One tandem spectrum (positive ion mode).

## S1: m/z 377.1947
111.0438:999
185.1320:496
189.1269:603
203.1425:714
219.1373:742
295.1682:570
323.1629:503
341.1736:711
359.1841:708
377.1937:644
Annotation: The ion is C21H29O6+. Confidence 1.00. It comes off at 245 s.
Peak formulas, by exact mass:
- 377.1937 = C21H29O6+ (precursor)
- 359.1841 = C21H27O5+
- 341.1736 = C21H25O4+
- 323.1629 = C21H23O3+
- 295.1682 = C20H23O2+
- 219.1373 = C14H19O2+
- 203.1425 = C14H19O+
- 189.1269 = C13H17O+
- 185.1320 = C14H17+
- 111.0438 = C6H7O2+

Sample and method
Species: Alternaria
MS platform: Q Exactive
Preparation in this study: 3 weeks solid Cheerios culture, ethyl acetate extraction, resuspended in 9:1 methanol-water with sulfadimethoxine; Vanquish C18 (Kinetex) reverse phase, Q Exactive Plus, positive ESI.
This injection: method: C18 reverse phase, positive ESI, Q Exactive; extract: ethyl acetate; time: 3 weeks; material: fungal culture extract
Study: Chemical and Genetic Fungal Diversity
